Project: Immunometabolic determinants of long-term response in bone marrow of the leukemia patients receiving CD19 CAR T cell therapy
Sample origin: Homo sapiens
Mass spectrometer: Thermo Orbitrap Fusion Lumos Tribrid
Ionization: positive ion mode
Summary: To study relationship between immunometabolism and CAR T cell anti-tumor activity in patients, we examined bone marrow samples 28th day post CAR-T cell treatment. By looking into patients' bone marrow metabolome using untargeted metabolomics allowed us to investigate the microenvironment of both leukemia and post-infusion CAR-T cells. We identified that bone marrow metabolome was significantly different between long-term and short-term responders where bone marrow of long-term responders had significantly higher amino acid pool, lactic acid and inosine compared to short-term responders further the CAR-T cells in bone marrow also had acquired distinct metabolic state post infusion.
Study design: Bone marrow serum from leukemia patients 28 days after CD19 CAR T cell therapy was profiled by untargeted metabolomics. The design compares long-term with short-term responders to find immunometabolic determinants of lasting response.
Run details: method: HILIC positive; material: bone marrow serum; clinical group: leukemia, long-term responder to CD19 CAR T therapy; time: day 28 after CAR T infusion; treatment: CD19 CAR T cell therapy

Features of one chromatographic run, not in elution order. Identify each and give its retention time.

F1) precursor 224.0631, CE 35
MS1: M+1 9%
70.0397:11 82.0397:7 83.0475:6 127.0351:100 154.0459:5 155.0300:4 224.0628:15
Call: Ion formula C10H8F2N3O+; adduct and structure open. Possibly formed in the source. Eluted at 1.0 min.
Annotated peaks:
  224.0628 = C10H8F2N3O+ precursor
  154.0459 = C8H6F2N+
  127.0351 = C7H5F2+
  82.0397 = C3H4N3+

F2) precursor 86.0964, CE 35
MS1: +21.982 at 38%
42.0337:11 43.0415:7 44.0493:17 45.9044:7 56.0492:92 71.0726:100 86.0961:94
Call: Ion formula C5H12N+; adduct and structure open. Eluted at 0.2 min.
Annotated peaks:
  86.0961 = C5H12N+ precursor
  56.0492 = C3H6N+
  44.0493 = C2H6N+
  42.0337 = C2H4N+

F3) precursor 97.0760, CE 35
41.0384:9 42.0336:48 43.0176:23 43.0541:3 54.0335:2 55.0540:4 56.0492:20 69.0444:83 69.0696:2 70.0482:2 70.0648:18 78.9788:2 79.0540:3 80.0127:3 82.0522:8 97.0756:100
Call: C5H9N2+; most likely C5H8N2 as [M+H]+. No structure assigned. Eluted at 0.4 min.
Annotated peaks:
  97.0756 = C5H9N2+ precursor
  70.0648 = C4H8N+
  69.0444 = C3H5N2+
  56.0492 = C3H6N+
  55.0540 = C4H7+
  42.0336 = C2H4N+
  41.0384 = C3H5+

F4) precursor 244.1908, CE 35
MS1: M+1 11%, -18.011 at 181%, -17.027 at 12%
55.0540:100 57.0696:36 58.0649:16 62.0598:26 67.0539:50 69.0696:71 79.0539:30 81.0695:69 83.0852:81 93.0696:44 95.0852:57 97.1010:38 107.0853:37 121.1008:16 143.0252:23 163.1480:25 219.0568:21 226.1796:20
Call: C13H26NO3+; most likely C13H25NO3 as [M+H]+. No structure assigned. Eluted at 0.7 min.
Annotated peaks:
  226.1796 = C13H24NO2+
  163.1480 = C12H19+
  121.1008 = C9H13+
  107.0853 = C8H11+
  97.1010 = C7H13+
  95.0852 = C7H11+
  93.0696 = C7H9+
  83.0852 = C6H11+
  81.0695 = C6H9+
  79.0539 = C6H7+
  69.0696 = C5H9+
  67.0539 = C5H7+
  62.0598 = C2H8NO+
  58.0649 = C3H8N+
  57.0696 = C4H9+
  55.0540 = C4H7+

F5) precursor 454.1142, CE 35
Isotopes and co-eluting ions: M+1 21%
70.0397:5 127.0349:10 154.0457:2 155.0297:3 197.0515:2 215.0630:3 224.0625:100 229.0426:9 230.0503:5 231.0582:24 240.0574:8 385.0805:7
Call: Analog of Isavuconazole (CC(c1nc(-c2ccc(C#N)cc2)cs1)C(O)(Cn1cncn1)c1cc(F)ccc1F); mass difference +15.9949, +O. That gives C22H17F2N5O2S ([M+H]+). Treat the relationship as a lead only. Eluted at 0.8 min.
Annotated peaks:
  385.0805 = C20H15F2N2O2S+
  224.0625 = C10H8F2N3O+
  215.0630 = C12H11N2S+
  197.0515 = C9H7F2N2O+
  155.0297 = C8H5F2O+
  154.0457 = C8H6F2N+
  127.0349 = C7H5F2+

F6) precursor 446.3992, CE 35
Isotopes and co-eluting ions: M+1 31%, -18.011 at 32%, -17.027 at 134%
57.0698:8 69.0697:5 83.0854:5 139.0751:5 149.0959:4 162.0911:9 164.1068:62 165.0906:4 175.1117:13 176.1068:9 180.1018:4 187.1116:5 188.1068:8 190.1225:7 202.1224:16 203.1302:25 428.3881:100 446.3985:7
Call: Ion formula C29H52NO2+; adduct and structure open. Eluted at 0.9 min.
Annotated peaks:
  446.3985 = C29H52NO2+ precursor
  428.3881 = C29H50NO+
  203.1302 = C13H17NO+•
  202.1224 = C13H16NO+
  190.1225 = C12H16NO+
  188.1068 = C12H14NO+
  187.1116 = C13H15O+
  180.1018 = C10H14NO2+
  176.1068 = C11H14NO+
  175.1117 = C12H15O+
  165.0906 = C10H13O2+
  164.1068 = C10H14NO+
  162.0911 = C10H12NO+
  149.0959 = C10H13O+
  139.0751 = C8H11O2+
  83.0854 = C6H11+
  69.0697 = C5H9+
  57.0698 = C4H9+
Possible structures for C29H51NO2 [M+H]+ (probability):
  Cc1c(C)c2c(c(C)c1NO)CCC(C)(CCCC(C)CCCC(C)CCCC(C)C)O2 (0.18)
  none of these (0.82)

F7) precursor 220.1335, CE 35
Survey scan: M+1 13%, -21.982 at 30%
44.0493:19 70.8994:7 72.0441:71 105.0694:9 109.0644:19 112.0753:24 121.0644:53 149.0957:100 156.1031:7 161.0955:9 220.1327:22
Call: Ion formula C13H18NO2+; adduct and structure open. Eluted at 0.4 min.
Annotated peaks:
  220.1327 = C13H18NO2+ precursor
  161.0955 = C11H13O+
  149.0957 = C10H13O+
  121.0644 = C8H9O+
  112.0753 = C6H10NO+
  109.0644 = C7H9O+
  105.0694 = C8H9+
  72.0441 = C3H6NO+
  44.0493 = C2H6N+

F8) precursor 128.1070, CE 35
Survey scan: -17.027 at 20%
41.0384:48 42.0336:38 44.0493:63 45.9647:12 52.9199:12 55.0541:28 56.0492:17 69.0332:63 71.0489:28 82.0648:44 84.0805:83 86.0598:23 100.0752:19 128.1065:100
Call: Ion formula C7H14NO+; adduct and structure open. Eluted at 0.4 min.
Annotated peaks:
  128.1065 = C7H14NO+ precursor
  100.0752 = C5H10NO+
  86.0598 = C4H8NO+
  84.0805 = C5H10N+
  82.0648 = C5H8N+
  71.0489 = C4H7O+
  69.0332 = C4H5O+
  56.0492 = C3H6N+
  55.0541 = C4H7+
  44.0493 = C2H6N+
  42.0336 = C2H4N+
  41.0384 = C3H5+
Possible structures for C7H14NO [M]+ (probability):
  1,1-dimethylpyrrolidin-1-ium-2-carbaldehyde, C[N+]1(C)CCCC1C=O (0.15)
  1-ethyl-1-methylpyrrolidin-1-ium-2-one, CC[N+]1(C)CCCC1=O (0.04)
  none of these (0.81)

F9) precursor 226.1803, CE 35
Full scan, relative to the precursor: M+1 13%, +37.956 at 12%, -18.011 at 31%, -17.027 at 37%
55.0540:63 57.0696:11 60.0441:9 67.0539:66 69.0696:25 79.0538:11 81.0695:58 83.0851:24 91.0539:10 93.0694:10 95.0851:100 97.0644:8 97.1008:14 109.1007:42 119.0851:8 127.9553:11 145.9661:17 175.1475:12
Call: Ion formula C13H24NO2+; adduct and structure open. Eluted at 0.6 min.
Annotated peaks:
  119.0851 = C9H11+
  109.1007 = C8H13+
  97.1008 = C7H13+
  97.0644 = C6H9O+
  95.0851 = C7H11+
  93.0694 = C7H9+
  91.0539 = C7H7+
  83.0851 = C6H11+
  81.0695 = C6H9+
  79.0538 = C6H7+
  69.0696 = C5H9+
  67.0539 = C5H7+
  60.0441 = C2H6NO+
  57.0696 = C4H9+
  55.0540 = C4H7+

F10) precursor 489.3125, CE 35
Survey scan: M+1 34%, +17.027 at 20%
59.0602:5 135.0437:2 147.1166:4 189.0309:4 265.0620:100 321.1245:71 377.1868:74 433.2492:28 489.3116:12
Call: C29H46O4P+; most likely C29H45O4P as [M+H]+. No structure assigned. Eluted at 0.9 min.
Annotated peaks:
  489.3116 = C29H46O4P+ precursor
  433.2492 = C25H38O4P+
  377.1868 = C21H30O4P+
  321.1245 = C17H22O4P+
  265.0620 = C13H14O4P+
  189.0309 = C7H10O4P+
  147.1166 = C11H15+
Possible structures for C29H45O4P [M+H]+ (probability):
  bis(2,4-ditert-butylphenyl) methyl phosphate, COP(=O)(Oc1ccc(C(C)(C)C)cc1C(C)(C)C)Oc1ccc(C(C)(C)C)cc1C(C)(C)C (0.30)
  Cc1cc(C(C)(C)C)c(OP(=O)(O)Oc2ccc(C(C)(C)C)cc2C(C)(C)C)c(C(C)(C)C)c1 (in silico) (0.08)
  none of these (0.62)

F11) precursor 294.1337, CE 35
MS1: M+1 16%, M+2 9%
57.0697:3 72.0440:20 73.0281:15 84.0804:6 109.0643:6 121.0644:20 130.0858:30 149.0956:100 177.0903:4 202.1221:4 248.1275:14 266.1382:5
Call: C15H20NO5+; most likely C15H19NO5 as [M+H]+. No structure assigned. Eluted at 0.5 min.
Annotated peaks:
  266.1382 = C14H20NO4+
  248.1275 = C14H18NO3+
  202.1221 = C13H16NO+
  149.0956 = C10H13O+
  130.0858 = C6H12NO2+
  121.0644 = C8H9O+
  109.0643 = C7H9O+
  84.0804 = C5H10N+
  73.0281 = C3H5O2+
  72.0440 = C3H6NO+

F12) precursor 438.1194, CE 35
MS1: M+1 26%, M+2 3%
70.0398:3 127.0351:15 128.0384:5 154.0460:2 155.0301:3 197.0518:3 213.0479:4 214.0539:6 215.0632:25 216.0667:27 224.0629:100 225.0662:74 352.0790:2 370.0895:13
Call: Ravuconazole, CC(c1nc(-c2ccc(C#N)cc2)cs1)C(O)(Cn1cncn1)c1ccc(F)cc1F or a close isomer (C22H17F2N5OS, [M+H]+). Eluted at 1.0 min.
Annotated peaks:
  370.0895 = C21H10F2N5+
  225.0662 = C8H11N5OS+•
  224.0629 = C10H8F2N3O+
  216.0667 = C10H7FN5+
  127.0351 = C7H5F2+
Possible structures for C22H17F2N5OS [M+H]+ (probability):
  Isavuconazole, CC(c1nc(-c2ccc(C#N)cc2)cs1)C(O)(Cn1cncn1)c1cc(F)ccc1F (0.30)
  Ravuconazole, CC(c1nc(-c2ccc(C#N)cc2)cs1)C(O)(Cn1cncn1)c1ccc(F)cc1F (0.30)
  none of these (0.40)

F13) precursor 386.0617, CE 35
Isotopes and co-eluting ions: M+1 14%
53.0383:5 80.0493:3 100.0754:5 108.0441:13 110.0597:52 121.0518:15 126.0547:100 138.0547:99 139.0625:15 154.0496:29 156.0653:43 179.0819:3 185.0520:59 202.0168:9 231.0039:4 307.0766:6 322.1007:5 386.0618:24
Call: C15H14F2N3O5S+; most likely C15H13F2N3O5S as [M+H]+. No structure assigned. Eluted at 0.8 min.
Annotated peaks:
  386.0618 = C15H14F2N3O5S+ precursor
  185.0520 = C8H7F2N2O+
  121.0518 = C7H7NO+•
  110.0597 = C6H8NO+
  108.0441 = C6H6NO+
  100.0754 = C5H10NO+
  53.0383 = C4H5+
Possible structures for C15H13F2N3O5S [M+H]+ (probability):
  COc1c(CS(=O)(=O)c2nc3ccc(OC(F)F)cc3[nH]2)[nH]ccc1=O (in silico) (0.18)
  none of these (0.82)

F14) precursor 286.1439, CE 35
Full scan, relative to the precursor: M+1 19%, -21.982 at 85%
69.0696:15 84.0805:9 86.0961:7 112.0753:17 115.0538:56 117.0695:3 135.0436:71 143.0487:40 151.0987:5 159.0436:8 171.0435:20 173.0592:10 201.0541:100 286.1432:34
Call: C17H19NO3, seen as [M+H]+. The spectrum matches Piperine, O=C(C=CC=Cc1ccc2c(c1)OCO2)N1CCCCC1 (MSI level 2). Eluted at 1.0 min.
Annotated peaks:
  286.1432 = C17H20NO3+ precursor
  201.0541 = C12H9O3+
  173.0592 = C11H9O2+
  171.0435 = C11H7O2+
  159.0436 = C10H7O2+
  143.0487 = C10H7O+
  135.0436 = C8H7O2+
  117.0695 = C9H9+
  115.0538 = C9H7+
  112.0753 = C6H10NO+
  86.0961 = C5H12N+
  84.0805 = C5H10N+ tetrahydropyridinium (piperidine type)
  69.0696 = C5H9+

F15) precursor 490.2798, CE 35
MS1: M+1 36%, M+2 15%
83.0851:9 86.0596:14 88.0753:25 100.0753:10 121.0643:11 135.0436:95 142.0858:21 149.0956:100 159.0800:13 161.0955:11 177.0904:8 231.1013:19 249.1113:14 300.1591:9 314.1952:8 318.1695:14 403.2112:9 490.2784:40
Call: Ion formula C27H40NO7+; adduct and structure open. Eluted at 0.2 min.
Annotated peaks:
  490.2784 = C27H40NO7+ precursor
  403.2112 = C23H31O6+
  318.1695 = C18H24NO4+
  314.1952 = C16H28NO5+
  300.1591 = C18H22NO3+
  249.1113 = C14H17O4+
  231.1013 = C14H15O3+
  177.0904 = C11H13O2+
  161.0955 = C11H13O+
  159.0800 = C11H11O+
  149.0956 = C10H13O+
  142.0858 = C7H12NO2+
  135.0436 = C8H7O2+
  121.0643 = C8H9O+
  100.0753 = C5H10NO+
  88.0753 = C4H10NO+
  86.0596 = C4H8NO+
  83.0851 = C6H11+

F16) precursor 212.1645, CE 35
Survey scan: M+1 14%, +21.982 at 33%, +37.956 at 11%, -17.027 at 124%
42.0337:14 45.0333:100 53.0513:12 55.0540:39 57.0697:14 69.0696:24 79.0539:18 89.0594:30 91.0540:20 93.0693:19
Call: Ion formula probably C12H22NO2+. Eluted at 0.8 min.
Annotated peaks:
  93.0693 = C7H9+
  91.0540 = C7H7+
  79.0539 = C6H7+
  69.0696 = C5H9+
  57.0697 = C4H9+
  55.0540 = C4H7+
  45.0333 = C2H5O+
  42.0337 = C2H4N+

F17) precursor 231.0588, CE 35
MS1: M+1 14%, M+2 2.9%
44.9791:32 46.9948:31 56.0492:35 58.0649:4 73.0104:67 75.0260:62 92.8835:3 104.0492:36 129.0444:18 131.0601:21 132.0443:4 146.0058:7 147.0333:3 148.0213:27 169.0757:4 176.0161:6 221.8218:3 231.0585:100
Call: Ion formula probably C12H11N2OS+. Eluted at 0.7 min.
Annotated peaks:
  231.0585 = C12H11N2OS+ precursor
  176.0161 = C9H6NOS+
  169.0757 = C11H9N2+
  148.0213 = C8H6NS+
  132.0443 = C8H6NO+
  131.0601 = C8H7N2+
  129.0444 = C8H5N2+
  104.0492 = C7H6N+
  73.0104 = C3H5S+
  56.0492 = C3H6N+
  46.9948 = CH3S+
  44.9791 = CHS+

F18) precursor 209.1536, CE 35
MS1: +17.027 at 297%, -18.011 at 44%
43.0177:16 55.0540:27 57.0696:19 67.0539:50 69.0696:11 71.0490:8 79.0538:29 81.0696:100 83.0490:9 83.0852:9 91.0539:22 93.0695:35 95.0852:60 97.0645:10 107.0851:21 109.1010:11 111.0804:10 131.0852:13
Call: Ion formula C13H21O2+; adduct and structure open. Eluted at 0.5 min.
Annotated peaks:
  131.0852 = C10H11+
  111.0804 = C7H11O+
  109.1010 = C8H13+
  107.0851 = C8H11+
  97.0645 = C6H9O+
  95.0852 = C7H11+
  93.0695 = C7H9+
  91.0539 = C7H7+
  83.0852 = C6H11+
  83.0490 = C5H7O+
  81.0696 = C6H9+
  79.0538 = C6H7+
  71.0490 = C4H7O+
  69.0696 = C5H9+
  67.0539 = C5H7+
  57.0696 = C4H9+
  55.0540 = C4H7+
  43.0177 = C2H3O+

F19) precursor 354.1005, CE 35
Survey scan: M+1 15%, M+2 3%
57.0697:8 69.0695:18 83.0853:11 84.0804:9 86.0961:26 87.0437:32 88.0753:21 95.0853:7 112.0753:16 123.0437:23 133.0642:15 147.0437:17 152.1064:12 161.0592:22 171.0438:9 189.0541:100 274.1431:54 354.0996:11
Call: C16H20NO6S+; most likely C16H19NO6S as [M+H]+. No structure assigned. Eluted at 0.8 min.
Annotated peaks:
  354.0996 = C16H20NO6S+ precursor
  274.1431 = C16H20NO3+
  189.0541 = C11H9O3+
  171.0438 = C11H7O2+
  161.0592 = C10H9O2+
  152.1064 = C9H14NO+
  147.0437 = C9H7O2+
  133.0642 = C9H9O+
  123.0437 = C7H7O2+
  112.0753 = C6H10NO+
  95.0853 = C7H11+
  88.0753 = C4H10NO+
  87.0437 = C4H7O2+
  86.0961 = C5H12N+
  84.0804 = C5H10N+
  83.0853 = C6H11+
  69.0695 = C5H9+
  57.0697 = C4H9+
Possible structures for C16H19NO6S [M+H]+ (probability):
  O=C(C=CC=Cc1ccc(O)c(OS(=O)(=O)O)c1)N1CCCCC1 (in silico) (0.08)
  O=C(C=CC=Cc1ccc(OS(=O)(=O)O)c(O)c1)N1CCCCC1 (in silico) (0.07)
  none of these (0.85)

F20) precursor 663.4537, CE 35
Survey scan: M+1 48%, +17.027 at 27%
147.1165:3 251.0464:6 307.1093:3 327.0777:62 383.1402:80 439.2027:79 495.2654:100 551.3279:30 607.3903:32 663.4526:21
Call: Ion formula C42H64O4P+; adduct and structure open. Eluted at 0.9 min.
Annotated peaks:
  663.4526 = C42H64O4P+ precursor
  607.3903 = C38H56O4P+
  551.3279 = C34H48O4P+
  495.2654 = C30H40O4P+
  439.2027 = C26H32O4P+
  383.1402 = C22H24O4P+
  327.0777 = C18H16O4P+
  251.0464 = C12H12O4P+

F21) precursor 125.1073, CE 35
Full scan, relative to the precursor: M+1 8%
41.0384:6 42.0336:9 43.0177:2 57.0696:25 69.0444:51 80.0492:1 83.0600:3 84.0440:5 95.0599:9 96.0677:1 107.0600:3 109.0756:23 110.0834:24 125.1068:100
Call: Ion formula C7H13N2+; adduct and structure open. Eluted at 0.2 min.
Annotated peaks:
  125.1068 = C7H13N2+ precursor
  109.0756 = C6H9N2+
  95.0599 = C5H7N2+
  83.0600 = C4H7N2+
  69.0444 = C3H5N2+
  57.0696 = C4H9+
  42.0336 = C2H4N+
  41.0384 = C3H5+

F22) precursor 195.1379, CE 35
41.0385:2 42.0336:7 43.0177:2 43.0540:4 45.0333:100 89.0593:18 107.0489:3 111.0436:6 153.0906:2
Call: C12H19O2+; most likely C12H18O2 as [M+H]+. No structure assigned. Eluted at 0.8 min.
Annotated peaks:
  111.0436 = C6H7O2+
  45.0333 = C2H5O+
Possible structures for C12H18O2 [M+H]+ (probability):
  4-Hexylresorcinol, CCCCCCc1ccc(O)cc1O (0.16)
  none of these (0.84)

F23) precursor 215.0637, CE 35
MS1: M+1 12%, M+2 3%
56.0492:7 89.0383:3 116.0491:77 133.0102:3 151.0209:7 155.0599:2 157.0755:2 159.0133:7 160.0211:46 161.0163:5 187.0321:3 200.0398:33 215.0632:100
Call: Ion formula C12H11N2S+; adduct and structure open. Possibly formed in the source. Eluted at 1.0 min.
Annotated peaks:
  215.0632 = C12H11N2S+ precursor
  200.0398 = C11H8N2S+•
  161.0163 = C8H5N2S+
  160.0211 = C9H6NS+
  133.0102 = C8H5S+
  116.0491 = C8H6N+
  89.0383 = C7H5+
  56.0492 = C3H6N+

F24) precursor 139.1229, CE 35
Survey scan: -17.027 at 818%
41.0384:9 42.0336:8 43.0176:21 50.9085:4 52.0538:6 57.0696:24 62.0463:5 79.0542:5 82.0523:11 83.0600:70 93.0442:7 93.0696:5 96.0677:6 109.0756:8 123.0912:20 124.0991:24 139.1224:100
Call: Ion formula C8H15N2+; adduct and structure open. Eluted at 0.2 min.
Annotated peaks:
  139.1224 = C8H15N2+ precursor
  123.0912 = C7H11N2+
  109.0756 = C6H9N2+
  93.0696 = C7H9+
  83.0600 = C4H7N2+
  79.0542 = C6H7+
  57.0696 = C4H9+
  42.0336 = C2H4N+
  41.0384 = C3H5+
